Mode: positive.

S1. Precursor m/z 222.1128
58.0657   73 [C3H8N+],
59.0734   8,
61.0402   11,
91.0544   16 [C7H7+],
93.0701   13 [C7H9+],
119.0495   59 [C8H7O+],
120.0528   6,
121.0651   7 [C8H9O+],
135.0444   16 [C8H7O2+ loss of C4H9NO],
141.9590   7,
155.9749   11,
163.0391   15 [C9H7O3+ loss of C3H9N],
164.9208   29,
165.0550   11 [C9H9O3+ loss of C3H7N],
178.1230   55 [C11H16NO+ loss of CO2],
179.1264   8,
200.9728   8,
222.1128   100 [C12H16NO3+ (precursor)]
-> Composition C12H16NO3+; not identified further. RT 0.5 min.

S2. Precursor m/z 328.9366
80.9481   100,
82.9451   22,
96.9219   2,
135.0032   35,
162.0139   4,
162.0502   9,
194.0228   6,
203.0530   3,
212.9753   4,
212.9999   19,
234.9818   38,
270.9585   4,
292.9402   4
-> No confident match or formula. RT 0.3 min.

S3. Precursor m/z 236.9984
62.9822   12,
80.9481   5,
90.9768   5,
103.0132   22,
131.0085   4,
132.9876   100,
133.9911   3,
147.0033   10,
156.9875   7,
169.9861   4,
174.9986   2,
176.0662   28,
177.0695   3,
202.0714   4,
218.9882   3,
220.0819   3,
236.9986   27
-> No annotation. RT 0.4 min.

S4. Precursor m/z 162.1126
60.0813   19 [C3H10N+],
61.0846   1,
85.0286   5 [C4H5O2+ loss of C3H11NO],
102.0915   6 [C5H12NO+ loss of C2H4O2],
103.0391   26 [C4H7O3+ loss of C3H9N],
104.0425   1,
162.1126   100 [C7H16NO3+ (precursor)]
-> Composition C7H16NO3+; not identified further. RT 0.3 min.

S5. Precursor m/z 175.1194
60.0561   70,
70.0655   100 [C4H8N+],
72.0811   5 [C4H10N+],
76.0396   5,
92.9006   9,
106.9921   6,
112.0871   8 [C5H10N3+ loss of CH5NO2],
113.0712   9 [C5H9N2O+ loss of CH6N2O],
115.0869   4 [C5H11N2O+ loss of CH4N2O],
116.0709   63 [C5H10NO2+ loss of CH5N3],
125.0028   5,
128.9511   6,
130.0979   27 [C5H12N3O+ loss of CH3NO],
133.9268   12,
151.9372   19,
158.0927   21 [C6H12N3O2+ loss of NH3],
159.0766   20,
175.1193   93 [C6H15N4O2+ (precursor)]
-> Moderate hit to Arginine, C(CCC(N)C(=O)O)NC(=N)N; C6H14N4O2 as [M+H]+. The formula is firmer than the structure. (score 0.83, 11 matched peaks). RT 0.4 min.

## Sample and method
Organism: Homo sapiens
Acquired on: Q Exactive
Sample metadata: material: serum
Title: U19 T1000 Serum Untargeted Metabolomics
